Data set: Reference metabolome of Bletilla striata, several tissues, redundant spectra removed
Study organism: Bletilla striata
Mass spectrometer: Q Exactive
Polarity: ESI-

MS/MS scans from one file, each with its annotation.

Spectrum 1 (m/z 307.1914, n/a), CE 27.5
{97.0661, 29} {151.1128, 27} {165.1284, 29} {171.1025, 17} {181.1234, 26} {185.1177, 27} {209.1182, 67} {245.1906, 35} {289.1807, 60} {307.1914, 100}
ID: The ion is C18H27O4-. Confidence 1.00.
Annotated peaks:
- 307.1914 C18H27O4- (precursor)
- 209.1182 C12H17O3- loss of C6H10O
- 181.1234 C11H17O2-
- 171.1025 C9H15O3-
- 165.1284 C11H17O-
- 151.1128 C10H15O-
- 97.0661 C6H9O-

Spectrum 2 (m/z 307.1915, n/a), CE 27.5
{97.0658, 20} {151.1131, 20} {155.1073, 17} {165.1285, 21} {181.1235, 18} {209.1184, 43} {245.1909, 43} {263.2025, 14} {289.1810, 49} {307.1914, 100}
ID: The ion is C18H27O4-. Confidence 1.00.
Annotated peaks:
- 307.1914 C18H27O4- (precursor)
- 289.1810 C18H25O3- loss of H2O
- 263.2025 C17H27O2- loss of CO2
- 209.1184 C12H17O3- loss of C6H10O
- 181.1235 C11H17O2-
- 165.1285 C11H17O-
- 155.1073 C9H15O2-
- 151.1131 C10H15O-
- 97.0658 C6H9O-

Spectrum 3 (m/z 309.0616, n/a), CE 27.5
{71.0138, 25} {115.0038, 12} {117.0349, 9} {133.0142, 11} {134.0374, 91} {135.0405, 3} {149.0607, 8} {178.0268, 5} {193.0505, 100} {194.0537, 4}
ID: C14H14O8, seen as [M-H]-. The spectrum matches feruloyl malate, COc1cc(C=CC(=O)OC(CC(=O)O)C(=O)O)ccc1O (MSI level 2). (Cinnamic acids and derivatives).
Annotated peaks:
- 193.0505 C10H9O4- (*OC(=O)C=Cc1ccc(O)c(OC)c1)
- 149.0607 C9H9O2- (*C=Cc1ccc(O)c(OC)c1)
- 134.0374 C8H6O2-•
- 133.0142 C4H5O5- (*OC(CC(=O)O)C(=O)O)
- 117.0349 C8H5O-
- 115.0038 C4H3O4- (*C(CC(=O)O)C(=O)O)
- 71.0138 C3H3O2-

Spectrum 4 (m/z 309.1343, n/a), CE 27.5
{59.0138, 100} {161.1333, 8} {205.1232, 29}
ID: C16H21O6-; most likely C16H22O6 as [M-H]-. No structure assigned. Confidence 0.99.
Annotated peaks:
- 205.1232 C13H17O2-
- 161.1333 C12H17-
- 59.0138 C2H3O2-

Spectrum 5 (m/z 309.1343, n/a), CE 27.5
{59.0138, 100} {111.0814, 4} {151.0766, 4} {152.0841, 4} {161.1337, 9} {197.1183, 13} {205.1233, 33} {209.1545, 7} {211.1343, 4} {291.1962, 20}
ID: C16H21O6-; most likely C16H22O6 as [M-H]-. No structure assigned. Confidence 0.94.
Annotated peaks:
- 209.1545 C13H21O2- loss of C3O4
- 205.1233 C13H17O2-
- 197.1183 C11H17O3-
- 161.1337 C12H17-
- 151.0766 C9H11O2-
- 111.0814 C7H11O-
- 59.0138 C2H3O2-

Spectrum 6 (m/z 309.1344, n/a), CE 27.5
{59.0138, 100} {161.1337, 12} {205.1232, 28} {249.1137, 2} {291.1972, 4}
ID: C16H21O6-; most likely C16H22O6 as [M-H]-. No structure assigned. Confidence 0.99.
Annotated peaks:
- 205.1232 C13H17O2-
- 161.1337 C12H17-
- 59.0138 C2H3O2-

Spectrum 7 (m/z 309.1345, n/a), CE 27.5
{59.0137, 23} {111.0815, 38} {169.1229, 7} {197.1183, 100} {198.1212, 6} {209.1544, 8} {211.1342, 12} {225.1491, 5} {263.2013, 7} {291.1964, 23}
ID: The ion is C16H21O6-. Confidence 0.97.
Annotated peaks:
- 211.1342 C12H19O3- loss of C4H2O3
- 209.1544 C13H21O2- loss of C3O4
- 197.1183 C11H17O3-
- 111.0815 C7H11O-
- 59.0137 C2H3O2-

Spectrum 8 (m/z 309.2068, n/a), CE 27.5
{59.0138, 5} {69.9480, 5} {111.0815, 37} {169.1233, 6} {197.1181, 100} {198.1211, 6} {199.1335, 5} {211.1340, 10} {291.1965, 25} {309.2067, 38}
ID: The ion is C18H29O4-. Confidence 1.00.
Annotated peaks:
- 309.2067 C18H29O4- (precursor)
- 211.1340 C12H19O3- loss of C6H10O
- 197.1181 C11H17O3-
- 169.1233 C10H17O2-
- 111.0815 C7H11O-
- 59.0138 C2H3O2-

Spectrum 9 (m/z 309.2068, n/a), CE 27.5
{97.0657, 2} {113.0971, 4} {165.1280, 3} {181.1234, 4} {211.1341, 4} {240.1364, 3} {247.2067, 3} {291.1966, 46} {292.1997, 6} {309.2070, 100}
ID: The ion is C18H29O4-. Class: Fatty Acyls. Confidence 1.00.
Annotated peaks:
- 309.2070 C18H29O4- (precursor)
- 291.1966 C18H27O3- loss of H2O
- 247.2067 C17H27O- loss of CH2O3
- 211.1341 C12H19O3- loss of C6H10O
- 181.1234 C11H17O2-
- 113.0971 C7H13O-
- 97.0657 C6H9O-

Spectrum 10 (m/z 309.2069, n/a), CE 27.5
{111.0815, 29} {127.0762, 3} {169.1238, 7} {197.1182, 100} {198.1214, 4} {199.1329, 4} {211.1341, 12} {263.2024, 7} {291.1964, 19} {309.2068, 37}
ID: The ion is C18H29O4-. Confidence 1.00.
Annotated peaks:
- 309.2068 C18H29O4- (precursor)
- 263.2024 C17H27O2- loss of CH2O2
- 211.1341 C12H19O3- loss of C6H10O
- 197.1182 C11H17O3-
- 169.1238 C10H17O2-
- 111.0815 C7H11O-

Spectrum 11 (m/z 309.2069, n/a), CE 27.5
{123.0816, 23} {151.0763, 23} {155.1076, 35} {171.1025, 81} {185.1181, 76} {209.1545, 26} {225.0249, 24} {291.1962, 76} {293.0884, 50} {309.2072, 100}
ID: The ion is C18H29O4-. Confidence 1.00.
Annotated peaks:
- 309.2072 C18H29O4- (precursor)
- 209.1545 C13H21O2-
- 185.1181 C10H17O3-
- 171.1025 C9H15O3-
- 155.1076 C9H15O2-
- 151.0763 C9H11O2-
- 123.0816 C8H11O-

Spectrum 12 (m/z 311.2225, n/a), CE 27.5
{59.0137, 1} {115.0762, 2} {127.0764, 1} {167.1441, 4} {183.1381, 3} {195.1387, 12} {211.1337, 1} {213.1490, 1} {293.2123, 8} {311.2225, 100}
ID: The ion is C18H31O4-. Class: Fatty Acyls. Confidence 1.00.
Annotated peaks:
- 311.2225 C18H31O4- (precursor)
- 293.2123 C18H29O3- loss of H2O
- 211.1337 C12H19O3-
- 195.1387 C12H19O2-
- 167.1441 C11H19O-
- 127.0764 C7H11O2-
- 115.0762 C6H11O2-
- 59.0137 C2H3O2-
